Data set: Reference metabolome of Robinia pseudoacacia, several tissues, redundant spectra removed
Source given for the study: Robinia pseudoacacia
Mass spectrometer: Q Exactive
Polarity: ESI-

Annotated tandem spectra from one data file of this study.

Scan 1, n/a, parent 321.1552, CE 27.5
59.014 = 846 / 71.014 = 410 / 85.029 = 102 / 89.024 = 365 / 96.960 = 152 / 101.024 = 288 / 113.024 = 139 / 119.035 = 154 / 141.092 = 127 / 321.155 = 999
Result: Ion C14H25O8-, likely [M-H]- of C14H26O8; structure open.
Peak assignments: 59.014 = C2H3O2-; 71.014 = C3H3O2-; 85.029 = C4H5O2-; 89.024 = C3H5O3-; 101.024 = C4H5O3-; 113.024 = C5H5O3-; 119.035 = C4H7O4-; 141.092 = C8H13O2- (C6H12O6 lost); 321.155 = precursor

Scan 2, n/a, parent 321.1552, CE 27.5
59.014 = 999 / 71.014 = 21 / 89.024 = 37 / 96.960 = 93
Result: Ion C14H25O8-, likely [M-H]- of C14H26O8; structure open.
Peak assignments: 59.014 = C2H3O2-

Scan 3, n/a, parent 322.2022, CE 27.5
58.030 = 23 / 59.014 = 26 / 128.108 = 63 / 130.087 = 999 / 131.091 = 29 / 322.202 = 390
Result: The ion is C18H28NO4-. Class: Carboxylic acids and derivatives.
Peak assignments: 128.108 = C7H14NO- (C11H14O3 lost); 130.087 = C6H12NO2- (C12H16O2 lost); 322.202 = precursor

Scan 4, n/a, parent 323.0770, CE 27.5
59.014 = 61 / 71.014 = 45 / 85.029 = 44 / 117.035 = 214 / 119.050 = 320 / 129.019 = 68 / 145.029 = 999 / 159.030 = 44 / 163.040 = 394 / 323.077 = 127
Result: Ion C15H15O8-, likely [M-H]- of C15H16O8; structure open. Class: Cinnamic acids and derivatives.
Peak assignments: 59.014 = C2H3O2-; 71.014 = C3H3O2-; 85.029 = C4H5O2-; 117.035 = C8H5O-; 119.050 = C8H7O-; 129.019 = C5H5O4- (C10H10O4 lost); 145.029 = C9H5O2- (C6H10O6 lost); 159.030 = C6H7O5- (C9H8O3 lost); 163.040 = C9H7O3- (C6H8O5 lost); 323.077 = precursor

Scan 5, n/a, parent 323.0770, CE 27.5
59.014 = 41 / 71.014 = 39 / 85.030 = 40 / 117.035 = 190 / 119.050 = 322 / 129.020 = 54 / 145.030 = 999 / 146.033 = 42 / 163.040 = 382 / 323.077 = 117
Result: Ion C15H15O8-, likely [M-H]- of C15H16O8; structure open. Class: Cinnamic acids and derivatives.
Peak assignments: 59.014 = C2H3O2-; 85.030 = C4H5O2-; 117.035 = C8H5O-; 119.050 = C8H7O-; 129.020 = C5H5O4- (C10H10O4 lost); 145.030 = C9H5O2- (C6H10O6 lost); 163.040 = C9H7O3- (C6H8O5 lost); 323.077 = precursor

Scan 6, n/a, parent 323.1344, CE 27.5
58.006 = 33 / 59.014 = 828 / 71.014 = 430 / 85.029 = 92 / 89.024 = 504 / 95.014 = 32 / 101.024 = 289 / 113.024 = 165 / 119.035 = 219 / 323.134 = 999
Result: The ion is C13H23O9-.
Peak assignments: 59.014 = C2H3O2-; 71.014 = C3H3O2-; 85.029 = C4H5O2-; 89.024 = C3H5O3-; 101.024 = C4H5O3-; 113.024 = C5H5O3-; 119.035 = C4H7O4-; 323.134 = precursor

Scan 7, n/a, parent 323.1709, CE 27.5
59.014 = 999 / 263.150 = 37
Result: The ion is C14H27O8-.
Peak assignments: 59.014 = C2H3O2-

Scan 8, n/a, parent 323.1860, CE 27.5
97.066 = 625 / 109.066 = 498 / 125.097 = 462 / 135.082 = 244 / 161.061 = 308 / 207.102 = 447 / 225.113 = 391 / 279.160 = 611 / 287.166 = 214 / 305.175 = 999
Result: The ion is C18H27O5-.
Peak assignments: 97.066 = C6H9O-; 109.066 = C7H9O-; 125.097 = C8H13O- (C10H14O4 lost); 135.082 = C9H11O- (C9H16O4 lost); 161.061 = C10H9O2- (C8H18O3 lost); 207.102 = C12H15O3- (C6H12O2 lost); 225.113 = C12H17O4- (C6H10O lost); 279.160 = C16H23O4- (C2H4O lost); 287.166 = C18H23O3- (2 H2O lost); 305.175 = C18H25O4- (H2O lost)

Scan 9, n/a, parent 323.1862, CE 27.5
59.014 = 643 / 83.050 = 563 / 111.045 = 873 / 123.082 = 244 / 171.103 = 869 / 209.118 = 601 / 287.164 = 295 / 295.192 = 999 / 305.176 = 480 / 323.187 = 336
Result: The ion is C18H27O5-.
Peak assignments: 59.014 = C2H3O2-; 83.050 = C5H7O-; 111.045 = C6H7O2-; 123.082 = C8H11O-; 171.103 = C9H15O3- (C9H12O2 lost); 209.118 = C12H17O3- (C6H10O2 lost); 295.192 = C17H27O4- (CO lost); 305.176 = C18H25O4- (H2O lost); 323.187 = precursor

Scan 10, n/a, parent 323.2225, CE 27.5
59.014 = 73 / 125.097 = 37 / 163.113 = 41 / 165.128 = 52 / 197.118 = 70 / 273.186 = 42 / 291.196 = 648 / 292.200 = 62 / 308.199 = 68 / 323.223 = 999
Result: Ion C19H31O4-, likely [M-H]- of C19H32O4; structure open.
Peak assignments: 59.014 = C2H3O2-; 125.097 = C8H13O- (C11H18O3 lost); 163.113 = C11H15O- (C8H16O3 lost); 165.128 = C11H17O- (C8H14O3 lost); 197.118 = C11H17O3- (C8H14O lost); 273.186 = C18H25O2- (CH6O2 lost); 291.196 = C18H27O3- (CH4O lost); 308.199 = C18H28O4-•; 323.223 = precursor

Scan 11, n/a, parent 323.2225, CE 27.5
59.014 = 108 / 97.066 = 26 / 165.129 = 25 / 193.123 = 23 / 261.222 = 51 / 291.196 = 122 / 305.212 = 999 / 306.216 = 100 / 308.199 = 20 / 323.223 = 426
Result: Ion C19H31O4-, likely [M-H]- of C19H32O4; structure open.
Peak assignments: 59.014 = C2H3O2-; 261.222 = C18H29O- (CH2O3 lost); 291.196 = C18H27O3- (CH4O lost); 305.212 = C19H29O3- (H2O lost); 323.223 = precursor

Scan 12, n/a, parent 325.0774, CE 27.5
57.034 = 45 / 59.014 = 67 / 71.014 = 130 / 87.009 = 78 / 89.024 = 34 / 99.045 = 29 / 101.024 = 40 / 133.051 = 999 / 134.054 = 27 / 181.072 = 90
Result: Precursor ion composition C11H17O11-; no structure assigned.
Peak assignments: 57.034 = C3H5O-; 59.014 = C2H3O2-; 71.014 = C3H3O2-; 87.009 = C3H3O3-; 101.024 = C4H5O3-; 133.051 = C5H9O4- (C6H8O7 lost); 181.072 = C6H13O6- (C5H4O5 lost)

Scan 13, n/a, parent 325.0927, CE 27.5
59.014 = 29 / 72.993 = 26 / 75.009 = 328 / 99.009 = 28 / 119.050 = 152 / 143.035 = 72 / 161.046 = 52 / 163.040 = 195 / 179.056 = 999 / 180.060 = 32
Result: Ion C15H17O8-, likely [M-H]- of C15H18O8; structure open.
Peak assignments: 75.009 = C2H3O3-; 119.050 = C8H7O-; 143.035 = C6H7O4- (C9H10O4 lost); 161.046 = C6H9O5- (C9H8O3 lost); 163.040 = C9H7O3- (C6H10O5 lost); 179.056 = C6H11O6- (C9H6O2 lost)

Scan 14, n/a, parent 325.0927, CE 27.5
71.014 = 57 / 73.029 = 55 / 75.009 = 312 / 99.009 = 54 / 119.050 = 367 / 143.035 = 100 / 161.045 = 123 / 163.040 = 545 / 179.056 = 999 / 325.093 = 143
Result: Ion C15H17O8-, likely [M-H]- of C15H18O8; structure open.
Peak assignments: 71.014 = C3H3O2-; 73.029 = C3H5O2-; 75.009 = C2H3O3-; 99.009 = C4H3O3-; 119.050 = C8H7O-; 143.035 = C6H7O4- (C9H10O4 lost); 161.045 = C6H9O5- (C9H8O3 lost); 163.040 = C9H7O3- (C6H10O5 lost); 179.056 = C6H11O6- (C9H6O2 lost); 325.093 = precursor

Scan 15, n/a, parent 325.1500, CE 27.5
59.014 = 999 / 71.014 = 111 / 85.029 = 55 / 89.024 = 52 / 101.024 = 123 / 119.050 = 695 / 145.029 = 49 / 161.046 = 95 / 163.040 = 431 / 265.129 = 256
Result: The ion is C13H25O9-.
Peak assignments: 59.014 = C2H3O2-; 71.014 = C3H3O2-; 85.029 = C4H5O2-; 89.024 = C3H5O3-; 101.024 = C4H5O3-; 119.050 = C8H7O-; 145.029 = C9H5O2- (C4H20O7 lost); 161.046 = C6H9O5- (C7H16O4 lost); 163.040 = C9H7O3- (C4H18O6 lost); 265.129 = C11H21O7- (C2H4O2 lost)

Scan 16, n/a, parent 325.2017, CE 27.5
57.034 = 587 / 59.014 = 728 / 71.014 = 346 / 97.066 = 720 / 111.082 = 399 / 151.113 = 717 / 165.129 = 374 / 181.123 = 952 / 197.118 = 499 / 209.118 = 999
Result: The ion is C18H29O5-.
Peak assignments: 57.034 = C3H5O-; 59.014 = C2H3O2-; 71.014 = C3H3O2-; 97.066 = C6H9O-; 111.082 = C7H11O-; 151.113 = C10H15O- (C8H14O4 lost); 165.129 = C11H17O- (C7H12O4 lost); 181.123 = C11H17O2- (C7H12O3 lost); 197.118 = C11H17O3- (C7H12O2 lost); 209.118 = C12H17O3- (C6H12O2 lost)

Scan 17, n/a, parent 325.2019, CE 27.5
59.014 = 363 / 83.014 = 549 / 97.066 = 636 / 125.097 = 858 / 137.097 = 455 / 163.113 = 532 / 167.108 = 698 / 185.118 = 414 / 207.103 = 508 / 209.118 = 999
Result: Ion C18H29O5-, likely [M-H]- of C18H30O5; structure open.
Peak assignments: 59.014 = C2H3O2-; 83.014 = C4H3O2-; 97.066 = C6H9O-; 125.097 = C8H13O-; 137.097 = C9H13O- (C9H16O4 lost); 163.113 = C11H15O- (C7H14O4 lost); 167.108 = C10H15O2- (C8H14O3 lost); 185.118 = C10H17O3- (C8H12O2 lost); 207.103 = C12H15O3- (C6H14O2 lost); 209.118 = C12H17O3- (C6H12O2 lost)

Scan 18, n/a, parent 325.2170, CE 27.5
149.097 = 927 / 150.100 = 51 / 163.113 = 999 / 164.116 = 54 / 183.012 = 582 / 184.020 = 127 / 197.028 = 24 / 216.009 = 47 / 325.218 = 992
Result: Ion C22H29O2-, likely [M-H]- of C22H30O2; structure open.
Peak assignments: 149.097 = C10H13O- (C12H16O lost); 163.113 = C11H15O- (C11H14O lost); 325.218 = precursor
Structure candidates for C22H30O2 [M-H]-, most likely first: 19% Cc1cc(Cc2cc(C)cc(C(C)(C)C)c2O)c(O)c(C(C)C)c1; 5% Cc1cc(Cc2cccc(C(C)(C)C)c2O)c(O)c(C(C)(C)C)c1; 4% Cc1cc(Cc2cc(C(C)(C)C)ccc2O)c(O)c(C(C)(C)C)c1; 3% Cc1cc(O)c(C(C)C)cc1Cc1cc(C(C)(C)C)c(O)cc1C; 3% Cc1cc(C(C)(C)C)cc(Cc2cc(C(C)(C)C)ccc2O)c1O (in silico); 66% not listed

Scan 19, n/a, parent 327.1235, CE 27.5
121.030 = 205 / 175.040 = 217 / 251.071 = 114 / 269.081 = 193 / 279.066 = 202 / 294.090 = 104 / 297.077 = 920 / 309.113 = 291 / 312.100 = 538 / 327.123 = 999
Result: Ion C19H19O5-, likely [M-H]- of C19H20O5; structure open.
Peak assignments: 121.030 = C7H5O2-; 175.040 = C10H7O3- (C9H12O2 lost); 251.071 = C16H11O3- (C3H8O2 lost); 269.081 = C16H13O4- (C3H6O lost); 279.066 = C17H11O4- (C2H8O lost); 294.090 = C18H14O4-•; 297.077 = C17H13O5- (C2H6 lost); 309.113 = C19H17O4- (H2O lost); 312.100 = C18H16O5-•; 327.123 = precursor

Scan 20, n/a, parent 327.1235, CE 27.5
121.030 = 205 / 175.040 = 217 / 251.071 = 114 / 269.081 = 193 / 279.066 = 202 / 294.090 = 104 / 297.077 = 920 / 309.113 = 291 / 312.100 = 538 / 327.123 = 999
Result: Ion C19H19O5-, likely [M-H]- of C19H20O5; structure open.
Peak assignments: 121.030 = C7H5O2-; 175.040 = C10H7O3- (C9H12O2 lost); 251.071 = C16H11O3- (C3H8O2 lost); 269.081 = C16H13O4- (C3H6O lost); 279.066 = C17H11O4- (C2H8O lost); 294.090 = C18H14O4-•; 297.077 = C17H13O5- (C2H6 lost); 309.113 = C19H17O4- (H2O lost); 312.100 = C18H16O5-•; 327.123 = precursor
